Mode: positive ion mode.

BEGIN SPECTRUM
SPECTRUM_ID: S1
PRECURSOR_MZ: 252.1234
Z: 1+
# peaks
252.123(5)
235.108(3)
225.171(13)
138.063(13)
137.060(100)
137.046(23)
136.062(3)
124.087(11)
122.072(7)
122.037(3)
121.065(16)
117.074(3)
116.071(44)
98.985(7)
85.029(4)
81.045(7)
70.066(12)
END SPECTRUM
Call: Ion C13H18NO4+, likely [M+H]+ of C13H17NO4; structure open. Confidence 0.98. tR 2.3 min.
Peak assignments: m/z 70.066 C4H8N+ | m/z 85.029 C4H5O2+ | m/z 116.071 C5H10NO2+ | m/z 121.065 C8H9O+ | m/z 137.060 C8H9O2+ | m/z 252.123 precursor

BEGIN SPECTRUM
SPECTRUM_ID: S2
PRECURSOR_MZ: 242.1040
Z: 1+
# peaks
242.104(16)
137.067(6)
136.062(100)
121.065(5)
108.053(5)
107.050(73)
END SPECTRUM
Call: Ion C12H12N5O+, likely [M+H]+ of C12H11N5O; structure open. Class: Imidazopyrimidines. Confidence 0.98. tR 2.2 min.
Peak assignments: m/z 107.050 C7H7O+ | m/z 121.065 C8H9O+ | m/z 136.062 C5H6N5+ | m/z 242.104 precursor

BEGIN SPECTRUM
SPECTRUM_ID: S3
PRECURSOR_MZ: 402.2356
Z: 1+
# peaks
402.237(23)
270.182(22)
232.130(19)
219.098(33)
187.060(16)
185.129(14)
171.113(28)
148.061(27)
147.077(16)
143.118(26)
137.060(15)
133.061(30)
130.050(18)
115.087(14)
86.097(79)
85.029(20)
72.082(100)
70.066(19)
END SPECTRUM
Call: Ion C17H32N5O6+, likely [M+H]+ of C17H31N5O6; structure open. Confidence 0.98. tR 2.3 min.
Peak assignments: m/z 70.066 C4H8N+ | m/z 72.082 C4H10N+ | m/z 85.029 C4H5O2+ | m/z 86.097 C5H12N+ | m/z 115.087 C5H11N2O+ | m/z 130.050 C5H8NO3+ | m/z 133.061 C4H9N2O3+ | m/z 137.060 C8H9O2+ | m/z 143.118 C7H15N2O+ | m/z 147.077 C5H11N2O3+ | m/z 148.061 C5H10NO4+ | m/z 171.113 C8H15N2O2+ | m/z 185.129 C9H17N2O2+ | m/z 187.060 C8H11O5+ | m/z 219.098 C8H15N2O5+ | m/z 232.130 C9H18N3O4+ | m/z 270.182 C13H24N3O3+ | m/z 402.237 precursor

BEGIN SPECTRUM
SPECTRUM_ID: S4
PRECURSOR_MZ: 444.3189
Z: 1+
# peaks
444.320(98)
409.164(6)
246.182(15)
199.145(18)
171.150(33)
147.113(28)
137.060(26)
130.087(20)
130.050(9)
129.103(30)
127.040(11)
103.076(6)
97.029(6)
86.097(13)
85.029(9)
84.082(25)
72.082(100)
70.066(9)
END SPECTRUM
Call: Ion C21H42N5O5+, likely [M+H]+ of C21H41N5O5; structure open. Class: Polypeptides. Confidence 0.99. tR 2.2 min.
Peak assignments: m/z 70.066 C4H8N+ | m/z 72.082 C4H10N+ | m/z 84.082 C5H10N+ | m/z 85.029 C4H5O2+ | m/z 86.097 C5H12N+ | m/z 97.029 C5H5O2+ | m/z 103.076 C5H11O2+ | m/z 127.040 C6H7O3+ | m/z 129.103 C6H13N2O+ | m/z 130.050 C5H8NO3+ | m/z 130.087 C6H12NO2+ | m/z 137.060 C8H9O2+ | m/z 147.113 C6H15N2O2+ | m/z 171.150 C9H19N2O+ | m/z 199.145 C10H19N2O2+ | m/z 246.182 C11H24N3O3+ | m/z 444.320 precursor
Structure candidates for C21H41N5O5 [M+H]+, most likely first: CC(C)C(N)C(=O)NC(C(=O)NC(C(=O)NC(CCCCN)C(=O)O)C(C)C)C(C)C (in silico) (10%) | something else (90%)

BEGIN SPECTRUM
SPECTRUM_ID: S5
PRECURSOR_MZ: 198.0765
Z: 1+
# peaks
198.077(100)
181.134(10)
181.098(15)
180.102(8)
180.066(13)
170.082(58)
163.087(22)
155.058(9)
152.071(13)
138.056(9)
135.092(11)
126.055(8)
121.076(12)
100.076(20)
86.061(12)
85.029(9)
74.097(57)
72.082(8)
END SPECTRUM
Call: Composition C9H12NO4+; not identified further. Confidence 0.99. tR 2.3 min.
Peak assignments: m/z 85.029 C4H5O2+ | m/z 86.061 C4H8NO+ | m/z 100.076 C5H10NO+ (C4H2O3 lost) | m/z 126.055 C6H8NO2+ (C3H4O2 lost) | m/z 138.056 C7H8NO2+ (C2H4O2 lost) | m/z 152.071 C8H10NO2+ (CH2O2 lost) | m/z 155.058 C7H9NO3+• | m/z 170.082 C8H12NO3+ (CO lost) | m/z 180.066 C9H10NO3+ (H2O lost) | m/z 198.077 precursor

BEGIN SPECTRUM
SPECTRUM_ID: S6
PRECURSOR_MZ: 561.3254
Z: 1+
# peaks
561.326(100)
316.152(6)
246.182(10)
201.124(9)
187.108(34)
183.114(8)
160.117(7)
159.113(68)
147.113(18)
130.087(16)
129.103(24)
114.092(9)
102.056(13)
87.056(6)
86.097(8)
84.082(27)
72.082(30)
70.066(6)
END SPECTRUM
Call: Ion C24H45N6O9+, likely [M+H]+ of C24H44N6O9; structure open. Class: Carboxylic acids and derivatives. Confidence 1.00. tR 2.3 min.
Peak assignments: m/z 70.066 C4H8N+ | m/z 72.082 C4H10N+ | m/z 84.082 C5H10N+ | m/z 86.097 C5H12N+ | m/z 87.056 C3H7N2O+ | m/z 102.056 C4H8NO2+ | m/z 114.092 C6H12NO+ | m/z 129.103 C6H13N2O+ | m/z 130.087 C6H12NO2+ | m/z 147.113 C6H15N2O2+ | m/z 159.113 C7H15N2O2+ | m/z 183.114 C9H15N2O2+ | m/z 187.108 C8H15N2O3+ | m/z 201.124 C9H17N2O3+ | m/z 246.182 C11H24N3O3+ | m/z 316.152 C13H22N3O6+ | m/z 561.326 precursor
Structure candidates for C24H44N6O9 [M+H]+, most likely first: CC(C)C(NC(=O)C(N)CO)C(=O)NC(CCC(=O)O)C(=O)NC(C(=O)NC(CCCCN)C(=O)O)C(C)C (in silico) (11%) | something else (89%)

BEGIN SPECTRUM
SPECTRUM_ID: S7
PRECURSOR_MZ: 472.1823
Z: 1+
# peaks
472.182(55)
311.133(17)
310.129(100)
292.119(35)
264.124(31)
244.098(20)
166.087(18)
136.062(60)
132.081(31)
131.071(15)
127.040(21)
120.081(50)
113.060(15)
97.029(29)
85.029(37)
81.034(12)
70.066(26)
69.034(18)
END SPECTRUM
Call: Composition C21H30NO11+; not identified further. Confidence 0.99. tR 2.2 min.
Peak assignments: m/z 69.034 C4H5O+ | m/z 70.066 C4H8N+ | m/z 81.034 C5H5O+ | m/z 85.029 C4H5O2+ | m/z 97.029 C5H5O2+ | m/z 113.060 C6H9O2+ | m/z 120.081 C8H10N+ | m/z 127.040 C6H7O3+ | m/z 131.071 C6H11O3+ | m/z 132.081 C9H10N+ | m/z 166.087 C9H12NO2+ | m/z 244.098 C14H14NO3+ | m/z 264.124 C14H18NO4+ | m/z 292.119 C15H18NO5+ | m/z 310.129 C15H20NO6+ | m/z 472.182 precursor

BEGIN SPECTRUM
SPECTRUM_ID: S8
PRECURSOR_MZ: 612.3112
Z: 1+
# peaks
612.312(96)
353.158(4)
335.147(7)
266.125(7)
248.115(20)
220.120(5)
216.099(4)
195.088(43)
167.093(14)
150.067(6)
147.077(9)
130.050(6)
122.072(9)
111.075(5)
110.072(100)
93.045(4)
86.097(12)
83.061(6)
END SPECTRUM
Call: Ion C25H42N9O9+, likely [M+H]+ of C25H41N9O9; structure open. Confidence 0.99. tR 2.2 min.
Peak assignments: m/z 83.061 C4H7N2+ | m/z 86.097 C5H12N+ | m/z 93.045 C5H5N2+ | m/z 110.072 C5H8N3+ | m/z 122.072 C6H8N3+ | m/z 130.050 C5H8NO3+ | m/z 147.077 C5H11N2O3+ | m/z 150.067 C7H8N3O+ | m/z 216.099 C8H14N3O4+ | m/z 612.312 precursor

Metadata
Species: Cyrtopodium glutiniferum
Acquired on: Q Exactive Plus
Preparation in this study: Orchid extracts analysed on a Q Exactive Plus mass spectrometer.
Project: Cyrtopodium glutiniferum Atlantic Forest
